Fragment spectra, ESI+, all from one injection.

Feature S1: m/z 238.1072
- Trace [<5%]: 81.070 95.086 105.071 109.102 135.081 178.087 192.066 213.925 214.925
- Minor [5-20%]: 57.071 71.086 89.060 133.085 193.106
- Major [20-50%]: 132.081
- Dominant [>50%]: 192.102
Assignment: Likely formula C12H15NO4 ([M+H]+, ion C12H16NO4+). Class: Carboxylic acids and derivatives. (p = 0.97). Eluted at 48 s.
Annotated peaks: 192.102: C11H14NO2+ (CH2O2 lost); 132.081: C9H10N+; 89.060: C4H9O2+; 71.086: C5H11+; 57.071: C4H9+
Ranked candidates for C12H15NO4 [M+H]+: 2-[(2-methoxyacetyl)amino]-3-phenylpropanoic acid, COCC(=O)NC(Cc1ccccc1)C(=O)O, p=0.30; 2-(2-carboxyethylamino)-3-phenylpropanoic acid, O=C(O)CCNC(Cc1ccccc1)C(=O)O (in silico), p=0.03; something else, p=0.67

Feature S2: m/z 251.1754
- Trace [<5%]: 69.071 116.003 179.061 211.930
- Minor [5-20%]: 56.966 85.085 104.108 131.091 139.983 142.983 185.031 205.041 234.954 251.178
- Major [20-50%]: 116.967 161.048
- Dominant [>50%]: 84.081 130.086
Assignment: Likely formula C14H22N2O2 ([M+H]+, ion C14H23N2O2+). Class: Carboxylic acids and derivatives. (p = 0.95). Eluted at 60 s.
Annotated peaks: 251.178: C14H23N2O2+ precursor; 130.086: C6H12NO2+; 104.108: C5H14NO+; 84.081: C5H10N+; 69.071: C5H9+

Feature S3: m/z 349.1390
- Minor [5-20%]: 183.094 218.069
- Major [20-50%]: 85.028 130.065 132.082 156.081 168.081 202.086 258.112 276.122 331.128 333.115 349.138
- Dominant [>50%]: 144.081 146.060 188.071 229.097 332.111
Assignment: The ion is C17H21N2O6+. (p = 1.00). Eluted at 38 s.
Annotated peaks: 349.138: C17H21N2O6+ precursor; 332.111: C17H18NO6+ (NH3 lost); 331.128: C17H19N2O5+ (H2O lost); 276.122: C15H18NO4+ (C2H3NO2 lost); 258.112: C15H16NO3+ (C2H5NO3 lost); 229.097: C13H13N2O2+; 218.069: C11H10N2O3+•; 202.086: C12H12NO2+; 188.071: C11H10NO2+; 168.081: C12H10N+; 156.081: C11H10N+; 146.060: C9H8NO+; 144.081: C10H10N+; 130.065: C9H8N+; 85.028: C4H5O2+

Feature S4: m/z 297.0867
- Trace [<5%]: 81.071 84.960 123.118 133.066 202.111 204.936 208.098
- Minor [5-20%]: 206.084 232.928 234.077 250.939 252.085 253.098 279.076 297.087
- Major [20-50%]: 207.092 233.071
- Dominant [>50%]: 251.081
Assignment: Likely formula C16H12N2O4 ([M+H]+, ion C16H13N2O4+). (p = 0.85). Eluted at 175 s.
Annotated peaks: 297.087: C16H13N2O4+ precursor; 279.076: C16H11N2O3+ (H2O lost); 253.098: C15H13N2O2+ (CO2 lost); 251.081: C15H11N2O2+ (CH2O2 lost); 233.071: C15H9N2O+ (CH2O2 + H2O lost); 207.092: C14H11N2+ (C2H2O4 lost)
Ranked candidates for C16H12N2O4 [M+H]+: O=C(O)Cc1cccc2nc3c(CC(=O)O)cccc3nc12 (in silico), p=0.17; 2-[9-(carboxymethyl)-1,10-phenanthrolin-2-yl]acetic acid, O=C(O)Cc1ccc2ccc3ccc(CC(=O)O)nc3c2n1, p=0.09; something else, p=0.74

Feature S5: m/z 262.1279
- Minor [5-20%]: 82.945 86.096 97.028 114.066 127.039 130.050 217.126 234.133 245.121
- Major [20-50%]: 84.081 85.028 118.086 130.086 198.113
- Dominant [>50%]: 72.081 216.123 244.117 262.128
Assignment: The ion is C11H20NO6+. Class: Carboxylic acids and derivatives. (p = 1.00). Eluted at 20 s.
Annotated peaks: 262.128: C11H20NO6+ precursor; 244.117: C11H18NO5+ (H2O lost); 234.133: C10H20NO5+ (CO lost); 216.123: C10H18NO4+ (CH2O2 lost); 198.113: C10H16NO3+ (CH2O2 + H2O lost); 130.086: C6H12NO2+; 130.050: C5H8NO3+; 127.039: C6H7O3+; 118.086: C5H12NO2+; 97.028: C5H5O2+; 86.096: C5H12N+; 85.028: C4H5O2+; 84.081: C5H10N+; 72.081: C4H10N+
Ranked candidates for C11H21NO7 [M+H-H2O]+: N-(1-Deoxy-1-fructosyl)valine, CC(C)C(NCC1(O)OC(CO)C(O)C1O)C(=O)O, p=0.15; CC(C)C(NCC(=O)C(O)C(O)C(O)CO)C(=O)O, p=0.10; N-(1-deoxy-fructopyranos-1-yl)-valine betaine, CC(C)C(NCC1(O)OCC(O)C(O)C1O)C(=O)O, p=0.04; something else, p=0.71

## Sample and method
Organism: Homo sapiens
Acquired on: Q Exactive
Preparation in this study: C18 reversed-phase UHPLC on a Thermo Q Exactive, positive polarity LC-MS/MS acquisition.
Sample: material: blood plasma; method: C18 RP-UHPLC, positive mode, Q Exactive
Study: ONR HumanStudy
